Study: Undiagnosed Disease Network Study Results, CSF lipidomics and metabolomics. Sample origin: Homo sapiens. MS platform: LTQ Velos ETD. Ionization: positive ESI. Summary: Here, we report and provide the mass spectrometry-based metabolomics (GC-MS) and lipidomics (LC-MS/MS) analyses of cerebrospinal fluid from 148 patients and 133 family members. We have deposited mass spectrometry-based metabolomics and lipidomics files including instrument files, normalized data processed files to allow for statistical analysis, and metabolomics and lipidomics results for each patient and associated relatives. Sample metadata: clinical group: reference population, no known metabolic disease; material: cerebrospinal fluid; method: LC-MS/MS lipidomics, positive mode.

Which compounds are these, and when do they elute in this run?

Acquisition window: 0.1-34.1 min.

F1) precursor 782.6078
641.5884   100 "C43H77O3+"; 599.5000   7; 577.5234   3; 425.3032   4; 373.3089   3; 358.3119   29 "C24H40NO+"; 315.2683   3; 198.0897   7 "C6H17NO4P+"
184.0737   34 "C5H15NO4P+"; 146.9823   6; 135.1176   3; 127.1482   3; 121.1015   3; 113.1324   3; 109.1013   4 "C8H13+"; 99.1169   4
95.0855   4 "C7H11+"; 93.0698   3
F2) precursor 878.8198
605.5525   98 "C39H73O4+"; 579.5370   94 "C37H71O4+"; 577.5214   100 "C37H69O4+"; 341.3065   3; 313.2745   4 "C19H37O3+"; 267.2694   7 "C18H35O+"; 265.2535   15 "C18H33O+"; 247.2431   5 "C18H31+"
239.2379   10 "C16H31O+"; 149.1329   3; 137.1331   5 "C10H17+"; 135.1173   6 "C10H15+"; 123.1173   10 "C9H15+"; 121.1016   6 "C9H13+"; 111.1171   5 "C8H15+"; 109.1015   15 "C8H13+"
97.1013   9 "C7H13+"; 95.0857   19 "C7H11+"
F3) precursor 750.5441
609.5255   100 "C41H69O3+"; 390.2778   19 "C20H41NO4P+"; 387.2905   24 "C25H39O3+"; 361.2749   44 "C23H37O3+"; 354.2801   34 "C24H36NO+"; 292.3008   9 "C20H38N+"; 203.1799   9 "C15H23+"; 184.0739   94 "C5H15NO4P+"
145.1016   8 "C11H13+"; 133.1016   12 "C10H13+"; 131.0859   11 "C10H11+"; 121.1015   8 "C9H13+"; 119.0858   12 "C9H11+"; 109.1014   7 "C8H13+"; 105.0699   9 "C8H9+"; 95.0856   10 "C7H11+"
93.0699   10 "C7H9+"; 91.0543   9 "C7H7+"
F4) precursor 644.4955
584.3065   4; 528.2844   2; 481.2092   2; 345.2108   4; 301.2762   2; 257.2479   4 "C16H33O2+"; 221.1389   4 "C10H21O5+"; 213.2218   2
177.1128   29 "C8H17O4+"; 175.0971   2; 169.1959   3; 133.0864   100 "C6H13O3+"; 131.0707   5 "C6H11O3+"; 117.0915   12 "C6H13O2+"; 111.1171   3; 104.1072   8
99.1166   2; 97.1013   5 "C7H13+"
F5) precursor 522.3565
522.3566   21 "C26H53NO7P+ (precursor)"; 504.3466   10 "C26H51NO6P+"; 445.2735   1; 339.2909   3; 258.1110   2; 184.0740   100 "C5H15NO4P+"; 104.1072   41 "C5H14NO+"
F6) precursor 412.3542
412.3544   52 "C23H46N3O3+ (precursor)"; 284.2955   3; 146.0929   100 "C5H12N3O2+"; 128.0821   6 "C5H10N3O+"; 104.0707   13 "C4H10NO2+"
F7) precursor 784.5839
784.5862   10 "C42H84NNaO8P+ (precursor)"; 726.5159   3; 725.5119   23 "C39H75NaO8P+"; 602.5217   6; 601.5186   64; 580.5408   5; 579.5370   56 "C37H71O4+"; 506.3629   1
478.3306   1; 469.2703   2; 441.2395   6 "C21H39NaO6P+"; 267.2694   1; 239.2378   2; 184.0741   15; 146.9823   100 "C2H5NaO4P+"; 123.1172   1
109.1014   1; 95.0856   1
F8) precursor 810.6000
810.6016   40 "C44H86NNaO8P+ (precursor)"; 752.5320   13; 751.5277   65 "C41H77NaO8P+"; 628.5386   20; 627.5349   100; 606.5562   8; 605.5530   43 "C39H73O4+"; 526.3290   1
469.2710   1; 467.2554   4; 184.0741   13; 146.9824   86 "C2H5NaO4P+"
F9) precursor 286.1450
286.1448   100 "C17H20NO3+ (precursor)"; 257.0852   1; 201.0556   67 "C12H9O3+"; 173.0606   1; 151.1000   1; 147.0996   1; 135.0447   7 "C8H7O2+"; 112.0761   3 "C6H10NO+"
F10) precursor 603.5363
603.5369   100 "C39H71O4+ (precursor)"; 267.2693   8 "C18H35O+"; 263.2379   20 "C18H31O+"; 175.1486   9 "C13H19+"; 163.1487   7 "C12H19+"; 161.1329   8 "C12H17+"; 147.1174   8 "C11H15+"; 137.1329   13 "C10H17+"
135.1173   12 "C10H15+"; 133.1016   10 "C10H13+"; 123.1172   28 "C9H15+"; 121.1015   13 "C9H13+"; 111.1171   9 "C8H15+"; 109.1014   42 "C8H13+"; 107.0857   9 "C8H11+"; 97.1012   19 "C7H13+"
95.0856   63 "C7H11+"; 93.0699   10 "C7H9+"
F11) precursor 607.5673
607.5685   100 "C39H75O4+ (precursor)"; 285.2808   1; 267.2692   14 "C18H35O+"; 249.2589   4 "C18H33+"; 193.1961   1; 179.1802   1 "C13H23+"; 165.1642   2 "C12H21+"; 151.1487   3 "C11H19+"
137.1331   6 "C10H17+"; 125.1329   2 "C9H17+"; 123.1172   14 "C9H15+"; 111.1171   9 "C8H15+"; 109.1015   20 "C8H13+"; 99.0807   1; 97.1013   14 "C7H13+"; 95.0856   27 "C7H11+"
F12) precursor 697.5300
697.5271   20 "C37H75N2NaO6P+ (precursor)"; 638.4534   100 "C34H66NNaO6P+"; 514.4612   91 "C32H61NNaO2+"; 492.4796   3; 474.4685   1; 146.9823   8 "C2H5NaO4P+"
F13) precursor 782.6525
620.5999   5 "C40H78NO3+"; 604.6049   9 "C40H78NO2+"; 602.5892   18 "C40H76NO2+"; 590.5894   5 "C39H76NO2+"; 384.3854   3; 366.3744   2; 356.3543   2; 282.2804   6 "C18H36NO+"
264.2696   67 "C18H34N+"; 254.2488   8 "C16H32NO+"; 252.2696   13 "C17H34N+"; 250.2540   8 "C17H32N+"; 238.2538   3; 236.2383   100 "C16H30N+"; 224.2382   19 "C15H30N+"; 135.1174   2
121.1017   2; 95.0856   2
F14) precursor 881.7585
626.5364   4; 625.5266   75; 603.5529   6; 601.5591   5 "C40H73O3+"; 600.4838   6; 599.5059   100 "C39H67O4+"; 597.4965   8; 577.5095   8
F15) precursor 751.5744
751.5754   3 "C41H81N2NaO6P+ (precursor)"; 693.5062   5; 692.5021   38 "C38H72NNaO6P+"; 569.5115   10; 568.5082   100 "C36H67NNaO2+"; 546.5269   3; 528.5166   3; 146.9825   12 "C2H5NaO4P+"
F16) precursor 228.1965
228.1968   51 "C13H26NO2+ (precursor)"; 211.1701   26 "C13H23O2+"; 210.1860   59 "C13H24NO+"; 193.1593   58 "C13H21O+"; 175.1487   100 "C13H19+"; 151.1485   14 "C11H19+"; 151.1123   6 "C10H15O+"; 149.1330   9 "C11H17+"
147.1174   11 "C11H15+"; 137.0967   10; 135.1172   7 "C10H15+"; 133.1016   17 "C10H13+"; 123.1173   7 "C9H15+"; 119.0858   13 "C9H11+"; 111.0807   7 "C7H11O+"; 109.1014   50 "C8H13+"
97.1012   18 "C7H13+"; 95.0856   51 "C7H11+"
F17) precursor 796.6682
634.6155   4; 618.6210   8 "C41H80NO2+"; 616.6056   16 "C41H78NO2+"; 604.6053   4 "C40H78NO2+"; 370.3695   3; 352.3592   2; 282.2804   9 "C18H36NO+"; 268.2645   2
266.2855   2; 264.2697   100 "C18H34N+"; 252.2696   19 "C17H34N+"; 250.2541   20 "C17H32N+"; 247.2435   1; 238.2541   4; 236.2384   6 "C16H30N+"; 135.1175   1
121.1017   1; 95.0856   1
F18) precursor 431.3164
431.3170   43 "C27H43O4+ (precursor)"; 413.3067   41 "C27H41O3+"; 395.2957   100 "C27H39O2+"; 377.2853   28 "C27H37O+"; 367.3008   39 "C26H39O+"; 317.2485   7 "C21H33O2+"; 297.2225   15 "C21H29O+"; 271.2066   7 "C19H27O+"
269.1910   21 "C19H25O+"; 237.1855   4 "C15H25O2+"; 229.1593   5 "C16H21O+"; 215.1439   6 "C15H19O+"; 177.1281   29 "C12H17O+"; 175.1123   5 "C12H15O+"; 163.1125   4 "C11H15O+"; 125.0600   5 "C7H9O2+"
109.1014   6 "C8H13+"; 97.0649   36 "C6H9O+"
F19) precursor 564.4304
211.0275   2; 193.0172   18 "C6H9O5S+"; 120.9957   100 "C3H5O3S+"; 111.1170   2; 102.9850   21 "C3H3O2S+"; 97.1012   2
F20) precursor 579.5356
579.5371   100 "C37H71O4+ (precursor)"; 267.2692   9 "C18H35O+"; 249.2581   3 "C18H33+"; 239.2378   13 "C16H31O+"; 221.2270   4 "C16H29+"; 179.1795   1; 165.1641   3 "C12H21+"; 151.1487   4 "C11H19+"
139.1479   1; 137.1331   10 "C10H17+"; 125.1328   3 "C9H17+"; 123.1173   21 "C9H15+"; 111.1171   9 "C8H15+"; 109.1015   34 "C8H13+"; 99.1169   1; 99.0807   1
97.1013   20 "C7H13+"; 95.0856   47 "C7H11+"
F21) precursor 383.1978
383.1983   100 "C22H27N2O4+ (precursor)"; 307.1818   66 "C20H23N2O+"; 279.1502   5 "C18H19N2O+"; 278.1553   2; 264.1395   8 "C18H18NO+"; 253.1348   11 "C16H17N2O+"; 226.1234   1; 210.0922   1
198.0922   8 "C13H12NO+"; 186.0923   1; 184.0764   11 "C12H10NO+"; 172.0765   1; 134.0969   1; 110.0968   6 "C7H12N+"

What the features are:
F1 (782.6078): Ion formula C45H85NO7P+; adduct and structure open. (p = 1.00). Retention 22.78 min.
F2 (878.8198): triacylglycerol; TG 52:1; C55H104O6; [M+NH4]+. Only the total of carbons and double bonds is known. Retention 28.57 min.
F3 (750.5441): Ion formula C43H77NO7P+; adduct and structure open. (p = 0.99). Retention 19.83 min.
F4 (644.4955): Ion formula C32H70NO11+; adduct and structure open. Retention 6.94 min.
F5 (522.3565): Fragments are those of a lysophosphatidylcholine. Mass fits LPC 18:1, C26H52NO7P, as [M+H]+. Retention 7.73 min.
F6 (412.3542): Likely formula C23H45N3O3 ([M+H]+, ion C23H46N3O3+). (p = 0.97). Retention 12.02 min.
Structure candidates for C23H45N3O3 [M+H]+, most likely first: CCCCCCCCCCCCCCCCCC(=O)NC(=N)N(C)CC(=O)OC (in silico), p=0.13; CCCCCCCCCCCCCCCCCC(=O)N(CCCC(=O)O)C(=N)N (in silico), p=0.03; none of these, p=0.84
F7 (784.5839): Tentative composition C42H84NNaO8P+. (p = 0.63). Retention 21.77 min.
F8 (810.6000): Ion formula C44H86NNaO8P+; adduct and structure open. (p = 0.94). Retention 21.82 min.
F9 (286.1450): Ion formula C17H20NO3+; adduct and structure open. Retention 3.80 min.
F10 (603.5363): Likely formula C39H72O5 ([M+H-H2O]+, ion C39H71O4+). (p = 0.92). Retention 17.08 min.
F11 (607.5673): Ion formula C39H75O4+; adduct and structure open. Retention 24.91 min.
F12 (697.5300): [M+Na]+ of SM 32:1;O2, C37H75N2O6P. (p = 0.97). Retention 15.83 min.
F13 (782.6525): HexCer 40:2;O2, C46H87NO8, [M+H]+; hexosylceramide by its class-specific fragments. Retention 23.13 min.
F14 (881.7585): Tentative composition C55H102NaO6+. Retention 28.08 min.
F15 (751.5744): Likely formula C41H81N2O6P ([M+Na]+, ion C41H81N2NaO6P+). (p = 0.94). Retention 18.43 min.
F16 (228.1965): Ion formula C13H26NO2+; adduct and structure open. Retention 10.19 min.
F17 (796.6682): Fragments are those of a hexosylceramide. Mass fits HexCer 18:1;O2/23:1, C47H89NO8, as [M+H]+. Double-bond positions are not determined. Retention 23.61 min.
F18 (431.3164): [M+H]+ of C27H42O4; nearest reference C1CC2C3C(O)CC4=CC(=O)CCC4(C)C3CCC2(C)C1C(C)CCCC(C)C(=O)O, or a close isomer. Retention 4.38 min.
F19 (564.4304): Ion formula C30H62NO6S+; adduct and structure open. (p = 0.92). Retention 16.64 min.
F20 (579.5356): Ion formula C37H71O4+; adduct and structure open. (p = 1.00). Retention 24.07 min.
F21 (383.1978): Likely formula C22H26N2O4 ([M+H]+, ion C22H27N2O4+). (p = 1.00). Retention 3.89 min.
Structure candidates for C22H26N2O4 [M+H]+, most likely first: C=CC1CN2CCC1CC2C(OCC(=O)O)c1ccnc2ccc(OC)cc12, p=0.30; C=CC1CN2CCC1CC2C(OC(=O)OC)c1ccnc2ccc(OC)cc12 (in silico), p=0.03; C=CC1CN2CCC1CC2C(OC(=O)CO)c1ccnc2ccc(OC)cc12 (in silico), p=0.03; none of these, p=0.64
